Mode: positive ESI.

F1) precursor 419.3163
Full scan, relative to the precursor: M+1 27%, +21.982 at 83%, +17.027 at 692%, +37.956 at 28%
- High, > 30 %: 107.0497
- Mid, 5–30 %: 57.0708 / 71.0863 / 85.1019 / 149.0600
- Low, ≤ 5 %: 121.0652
Ion C26H43O4+, likely [M+H]+ of C26H42O4; structure open. RT = 13.1 min Collision energy 27.5.
Peak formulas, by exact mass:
57.0708 C4H9+
71.0863 C5H11+
85.1019 C6H13+
107.0497 C7H7O+
121.0652 C8H9O+
149.0600 C9H9O2+

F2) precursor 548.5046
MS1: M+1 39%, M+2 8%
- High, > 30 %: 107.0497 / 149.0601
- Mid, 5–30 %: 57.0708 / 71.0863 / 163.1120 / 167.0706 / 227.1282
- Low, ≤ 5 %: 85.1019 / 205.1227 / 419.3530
Ion formula C35H66NO3+; adduct and structure open. Likely class: Fatty Acyls. RT = 13.2 min Collision energy 27.5.
Peak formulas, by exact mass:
57.0708 C4H9+
71.0863 C5H11+
85.1019 C6H13+
107.0497 C7H7O+
149.0601 C9H9O2+
163.1120 C11H15O+
167.0706 C9H11O3+
205.1227 C13H17O2+

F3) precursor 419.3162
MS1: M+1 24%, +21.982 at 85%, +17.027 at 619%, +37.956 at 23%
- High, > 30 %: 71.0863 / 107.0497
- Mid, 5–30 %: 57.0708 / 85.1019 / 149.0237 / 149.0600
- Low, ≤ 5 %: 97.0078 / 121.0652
Ion C26H43O4+, likely [M+H]+ of C26H42O4; structure open. RT = 13.7 min Collision energy 27.5.
Peak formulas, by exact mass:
57.0708 C4H9+
71.0863 C5H11+
85.1019 C6H13+
107.0497 C7H7O+
149.0237 C8H5O3+
149.0600 C9H9O2+

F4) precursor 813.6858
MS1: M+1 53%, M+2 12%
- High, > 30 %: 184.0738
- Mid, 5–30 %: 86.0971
sphingomyelin; SM 42:2;O2; C47H93N2O6P; [M+H]+. RT = 14.2 min Collision energy 27.5.
Peak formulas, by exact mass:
86.0971 C5H12N+
184.0738 C5H15NO4P+

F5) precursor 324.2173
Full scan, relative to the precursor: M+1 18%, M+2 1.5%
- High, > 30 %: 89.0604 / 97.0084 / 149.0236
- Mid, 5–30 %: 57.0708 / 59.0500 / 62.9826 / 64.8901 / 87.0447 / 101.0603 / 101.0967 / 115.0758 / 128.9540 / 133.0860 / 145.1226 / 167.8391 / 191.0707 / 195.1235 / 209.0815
Ion formula C18H30NO4+; adduct and structure open. Likely class: Benzene and substituted derivatives. RT = 15.1 min Collision energy 27.5.
Ranked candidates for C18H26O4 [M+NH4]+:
2-O-heptyl 1-O-propyl benzene-1,2-dicarboxylate, CCCCCCCOC(=O)c1ccccc1C(=O)OCCC, p=0.16
CCCOC(=O)c1ccccc1C(=O)OC(C(C)C)C(C)C, p=0.06
4-O-heptyl 1-O-propyl benzene-1,4-dicarboxylate, CCCCCCCOC(=O)c1ccc(C(=O)OCCC)cc1, p=0.05
3-O-heptyl 1-O-propyl benzene-1,3-dicarboxylate, CCCCCCCOC(=O)c1cccc(C(=O)OCCC)c1, p=0.03
none of these, p=0.70
Peak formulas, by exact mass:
57.0708 C4H9+
59.0500 C3H7O+
87.0447 C4H7O2+
101.0603 C5H9O2+
101.0967 C6H13O+
115.0758 C6H11O2+
145.1226 C8H17O2+
149.0236 C8H5O3+
209.0815 C11H13O4+

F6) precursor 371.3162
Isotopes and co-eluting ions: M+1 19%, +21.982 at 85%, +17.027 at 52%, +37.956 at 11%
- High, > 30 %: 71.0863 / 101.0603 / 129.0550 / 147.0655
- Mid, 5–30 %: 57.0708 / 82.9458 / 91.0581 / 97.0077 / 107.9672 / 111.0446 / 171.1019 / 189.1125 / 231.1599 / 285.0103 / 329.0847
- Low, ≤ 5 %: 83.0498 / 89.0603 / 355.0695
Tentative: Di(2-ethylhexyl) adipate (C22H42O4, [M+H]+), CCCCC(CC)COC(=O)CCCCC(=O)OCC(CC)CCCC, or a close isomer. Class: Lipids and lipid-like molecules > Fatty Acyls. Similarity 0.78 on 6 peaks. RT = 15.8 min Collision energy 27.5.
Peak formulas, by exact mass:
57.0708 C4H9+
71.0863 C5H11+
101.0603 C5H9O2+
111.0446 C6H7O2+
129.0550 C6H9O3+
147.0655 C6H11O4+

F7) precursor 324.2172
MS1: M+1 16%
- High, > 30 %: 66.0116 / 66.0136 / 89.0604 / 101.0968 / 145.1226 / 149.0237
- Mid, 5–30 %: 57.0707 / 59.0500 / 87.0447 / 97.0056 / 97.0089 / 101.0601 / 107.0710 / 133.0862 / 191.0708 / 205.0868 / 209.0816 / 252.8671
Ion formula C18H30NO4+; adduct and structure open. RT = 17.9 min Collision energy 27.5.
Peak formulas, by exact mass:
57.0707 C4H9+
59.0500 C3H7O+
87.0447 C4H7O2+
101.0601 C5H9O2+
101.0968 C6H13O+
107.0710 C4H11O3+
145.1226 C8H17O2+
149.0237 C8H5O3+
209.0816 C11H13O4+

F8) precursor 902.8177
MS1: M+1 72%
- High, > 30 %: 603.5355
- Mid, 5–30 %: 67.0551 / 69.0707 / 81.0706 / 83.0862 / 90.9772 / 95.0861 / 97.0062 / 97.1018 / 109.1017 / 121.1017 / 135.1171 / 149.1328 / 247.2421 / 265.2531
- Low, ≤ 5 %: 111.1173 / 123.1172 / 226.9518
Lipid: TG 54:3 (C57H104O6, [M+NH4]+). RT = 21.5 min Collision energy 27.5.
Peak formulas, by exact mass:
67.0551 C5H7+
69.0707 C5H9+
81.0706 C6H9+
83.0862 C6H11+
95.0861 C7H11+
97.1018 C7H13+
109.1017 C8H13+
111.1173 C8H15+
121.1017 C9H13+
123.1172 C9H15+
135.1171 C10H15+
149.1328 C11H17+
247.2421 C18H31+
265.2531 C18H33O+
603.5355 C39H71O4+

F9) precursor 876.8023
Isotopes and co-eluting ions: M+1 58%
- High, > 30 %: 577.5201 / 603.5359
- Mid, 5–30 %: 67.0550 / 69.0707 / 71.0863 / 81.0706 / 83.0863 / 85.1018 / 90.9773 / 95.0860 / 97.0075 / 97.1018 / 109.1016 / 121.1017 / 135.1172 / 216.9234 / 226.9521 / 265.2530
triacylglycerol; TG 52:2; C55H102O6; [M+NH4]+. RT = 21.7 min Collision energy 27.5.
Peak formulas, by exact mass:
67.0550 C5H7+
69.0707 C5H9+
71.0863 C5H11+
81.0706 C6H9+
83.0863 C6H11+
85.1018 C6H13+
95.0860 C7H11+
97.1018 C7H13+
109.1016 C8H13+
121.1017 C9H13+
135.1172 C10H15+
265.2530 C18H33O+
577.5201 C37H69O4+
603.5359 C39H71O4+

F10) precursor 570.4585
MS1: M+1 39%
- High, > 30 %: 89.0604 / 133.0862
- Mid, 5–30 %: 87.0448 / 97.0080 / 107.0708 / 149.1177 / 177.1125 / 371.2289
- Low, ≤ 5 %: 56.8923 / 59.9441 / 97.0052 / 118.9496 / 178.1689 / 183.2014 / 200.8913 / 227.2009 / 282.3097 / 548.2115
Ion C29H64NO9+, likely [M+NH4]+ of C29H60O9; structure open. Likely class: Organooxygen compounds. RT = 22.1 min Collision energy 27.5.
Ranked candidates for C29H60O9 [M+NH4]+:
CCCCCCCCCCCC(C)OCCOCCOCCOCCOCCOCCOCCOCCO, p=0.26
CCCCCCCCCCCCCOCCOCCOCCOCCOCCOCCOCCOCCO, p=0.14
CCCCCCCCCCC(CC)OCCOCCOCCOCCOCCOCCOCCOCCO (in silico), p=0.04
CCCCCCC(CCCCCC)OCCOCCOCCOCCOCCOCCOCCOCCO (in silico), p=0.03
none of these, p=0.53
Peak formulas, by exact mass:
87.0448 C4H7O2+
89.0604 C4H9O2+
107.0708 C4H11O3+
133.0862 C6H13O3+
149.1177 C7H17O3+
177.1125 C8H17O4+
227.2009 C14H27O2+
371.2289 C16H35O9+

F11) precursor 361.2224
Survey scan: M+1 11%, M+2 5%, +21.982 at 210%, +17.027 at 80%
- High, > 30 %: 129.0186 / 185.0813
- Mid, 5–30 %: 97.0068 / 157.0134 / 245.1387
Putatively Tributyl citrate (C18H32O7, [M+H]+): CCCCOC(=O)CC(O)(CC(=O)OCCCC)C(=O)OCCCC. Class: Carboxylic acids and derivatives. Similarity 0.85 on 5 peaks. RT = 22.6 min Collision energy 27.5.
Peak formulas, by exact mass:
129.0186 C5H5O4+
157.0134 C6H5O5+
185.0813 C9H13O4+

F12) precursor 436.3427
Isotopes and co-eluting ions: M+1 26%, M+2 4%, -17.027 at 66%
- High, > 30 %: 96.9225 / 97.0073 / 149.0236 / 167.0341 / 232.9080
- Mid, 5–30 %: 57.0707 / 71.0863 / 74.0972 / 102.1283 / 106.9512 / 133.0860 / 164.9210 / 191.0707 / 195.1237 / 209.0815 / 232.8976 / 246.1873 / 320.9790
Ion formula C26H46NO4+; adduct and structure open. Likely class: Benzene and substituted derivatives. RT = 23.9 min Collision energy 27.5.
Peak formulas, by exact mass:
57.0707 C4H9+
71.0863 C5H11+
149.0236 C8H5O3+
167.0341 C8H7O4+
191.0707 C11H11O3+
209.0815 C11H13O4+

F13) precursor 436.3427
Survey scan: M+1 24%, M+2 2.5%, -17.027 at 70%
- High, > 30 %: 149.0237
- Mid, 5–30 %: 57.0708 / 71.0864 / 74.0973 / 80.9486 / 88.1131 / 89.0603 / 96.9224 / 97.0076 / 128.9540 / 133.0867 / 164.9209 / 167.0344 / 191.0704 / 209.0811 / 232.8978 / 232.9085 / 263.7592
Ion formula C26H46NO4+; adduct and structure open. Likely class: Benzene and substituted derivatives. RT = 24.2 min Collision energy 27.5.
Peak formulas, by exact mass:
57.0708 C4H9+
71.0864 C5H11+
149.0237 C8H5O3+
167.0344 C8H7O4+
191.0704 C11H11O3+
209.0811 C11H13O4+

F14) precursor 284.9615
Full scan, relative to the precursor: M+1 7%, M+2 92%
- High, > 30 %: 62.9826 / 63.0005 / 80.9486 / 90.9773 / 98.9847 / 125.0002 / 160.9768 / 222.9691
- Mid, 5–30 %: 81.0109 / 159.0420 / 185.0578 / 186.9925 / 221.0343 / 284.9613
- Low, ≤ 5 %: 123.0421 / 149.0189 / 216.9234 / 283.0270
Tris(2-chloroethyl) phosphate, O=P(OCCCl)(OCCCl)OCCCl; C6H12Cl3O4P, [M+H]+. No standard was run. Likely class: Organic phosphoric acids and derivatives. RT = 24.9 min Collision energy 27.5.
Ranked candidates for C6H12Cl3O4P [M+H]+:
Tris(2-chloroethyl) phosphate, O=P(OCCCl)(OCCCl)OCCCl, p=0.99
none of these, p=0.01

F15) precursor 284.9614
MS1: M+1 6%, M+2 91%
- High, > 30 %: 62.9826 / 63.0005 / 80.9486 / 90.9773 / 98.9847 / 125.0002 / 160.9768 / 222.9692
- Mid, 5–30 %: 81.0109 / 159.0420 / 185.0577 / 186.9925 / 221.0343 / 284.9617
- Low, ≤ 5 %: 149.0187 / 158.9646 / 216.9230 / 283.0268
Tris(2-chloroethyl) phosphate, O=P(OCCCl)(OCCCl)OCCCl; C6H12Cl3O4P, [M+H]+. No standard was run. Likely class: Organic phosphoric acids and derivatives. RT = 25.2 min Collision energy 27.5.
Ranked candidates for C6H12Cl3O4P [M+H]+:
Tris(2-chloroethyl) phosphate, O=P(OCCCl)(OCCCl)OCCCl, p=0.99
none of these, p=0.01

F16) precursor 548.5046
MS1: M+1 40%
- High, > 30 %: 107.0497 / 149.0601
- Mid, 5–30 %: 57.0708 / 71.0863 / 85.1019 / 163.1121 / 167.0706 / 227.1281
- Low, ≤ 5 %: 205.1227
Ion formula C35H66NO3+; adduct and structure open. Likely class: Fatty Acyls. RT = 27.2 min Collision energy 27.5.
Peak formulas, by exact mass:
57.0708 C4H9+
71.0863 C5H11+
85.1019 C6H13+
107.0497 C7H7O+
149.0601 C9H9O2+
163.1121 C11H15O+
167.0706 C9H11O3+
205.1227 C13H17O2+

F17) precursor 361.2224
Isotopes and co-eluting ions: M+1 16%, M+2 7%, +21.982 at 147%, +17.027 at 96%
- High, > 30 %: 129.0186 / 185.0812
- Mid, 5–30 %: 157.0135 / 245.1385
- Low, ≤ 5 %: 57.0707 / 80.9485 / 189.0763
Putatively Tributyl citrate (C18H32O7, [M+H]+): CCCCOC(=O)CC(O)(CC(=O)OCCCC)C(=O)OCCCC. Compound class: Carboxylic acids and derivatives. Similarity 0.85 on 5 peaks. RT = 27.7 min Collision energy 27.5.
Peak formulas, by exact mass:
57.0707 C4H9+ (piece *CCCC)
129.0186 C5H5O4+
157.0135 C6H5O5+
185.0812 C9H13O4+

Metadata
Organism: Homo sapiens
Acquired on: Thermo Q Exactive Orbitrap
Strain: TERT-hWA
Time: day 6
Material: Adipocyte spheroids
Extract: ACN phase
Treatment: adipogenic differentiation cocktail
Method: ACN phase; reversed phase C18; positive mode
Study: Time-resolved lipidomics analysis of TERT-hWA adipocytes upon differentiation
